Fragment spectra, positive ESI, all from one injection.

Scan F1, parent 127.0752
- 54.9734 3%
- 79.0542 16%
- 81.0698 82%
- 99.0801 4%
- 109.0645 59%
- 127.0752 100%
Composition C7H11O2+; not identified further.
Fragment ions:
  m/z 127.0752 precursor
  m/z 109.0645 C7H9O+ loss of H2O
  m/z 99.0801 C6H11O+ loss of CO
  m/z 81.0698 C6H9+ loss of CH2O2
  m/z 79.0542 C6H7+ loss of CH4O2

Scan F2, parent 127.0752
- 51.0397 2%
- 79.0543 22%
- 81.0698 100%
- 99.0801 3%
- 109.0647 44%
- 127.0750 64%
Composition C7H11O2+; not identified further.
Fragment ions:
  m/z 127.0750 precursor
  m/z 109.0647 C7H9O+ loss of H2O
  m/z 81.0698 C6H9+ loss of CH2O2
  m/z 79.0543 C6H7+ loss of CH4O2

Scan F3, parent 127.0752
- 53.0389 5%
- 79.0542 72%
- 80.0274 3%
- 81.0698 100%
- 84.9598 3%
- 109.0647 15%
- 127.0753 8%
Composition C7H11O2+; not identified further.
Fragment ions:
  m/z 127.0753 precursor
  m/z 109.0647 C7H9O+ loss of H2O
  m/z 81.0698 C6H9+ loss of CH2O2
  m/z 79.0542 C6H7+ loss of CH4O2
  m/z 53.0389 C4H5+ loss of C3H6O2

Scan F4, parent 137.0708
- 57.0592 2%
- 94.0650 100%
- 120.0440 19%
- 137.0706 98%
Composition C7H9N2O+; not identified further.
Fragment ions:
  m/z 137.0706 precursor
  m/z 120.0440 C7H6NO+ loss of NH3
  m/z 94.0650 C6H8N+ loss of HNCO

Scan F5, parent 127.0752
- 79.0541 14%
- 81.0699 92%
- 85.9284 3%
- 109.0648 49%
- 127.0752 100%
C7H11O2+; most likely C7H10O2 as [M+H]+. No structure assigned.
Structure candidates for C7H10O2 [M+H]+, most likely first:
  CC1CC(C)C(=O)C1=O 30%
  1-Cyclohexene-1-carboxylic acid, O=C(O)C1=CCCCC1 11%
  3,4-Dimethyl-1,2-cyclopentanedione, CC1CC(=O)C(=O)C1C 5%
  3-Methyl-1,2-cyclohexanedione, CC1CCCC(=O)C1=O 5%
  3,3-dimethylcyclopentane-1,2-dione, CC1(C)CCC(=O)C1=O 3%
  something else 46%
Fragment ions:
  m/z 127.0752 precursor
  m/z 109.0648 C7H9O+ loss of H2O
  m/z 81.0699 C6H9+ loss of CH2O2
  m/z 79.0541 C6H7+ loss of CH4O2

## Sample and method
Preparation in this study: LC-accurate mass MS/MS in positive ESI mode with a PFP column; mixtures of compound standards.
Run type: standard
Material: mixture of reference compounds (metabolites and exposome chemicals)
Method: positive ESI, PFP column
Data set: 2022 CASMI Contest - Raw Data
Keywords: CASMI Metabolomics
